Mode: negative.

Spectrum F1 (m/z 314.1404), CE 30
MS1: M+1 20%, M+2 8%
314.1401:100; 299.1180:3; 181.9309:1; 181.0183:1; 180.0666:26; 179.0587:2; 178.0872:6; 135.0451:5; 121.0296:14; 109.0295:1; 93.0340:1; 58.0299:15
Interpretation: Tentative composition C18H20NO4-. Estimated probability 0.87. Observed at 506 s.
Assigned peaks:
  58.0299 C2H4NO-
  93.0340 C6H5O-
  109.0295 C6H5O2-
  121.0296 C7H5O2-
  135.0451 C8H7O2-
  178.0872 C10H12NO2-
  180.0666 C9H10NO3-
  314.1401 precursor

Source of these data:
MS platform: Thermo Scientific Q Exactive Plus
MassIVE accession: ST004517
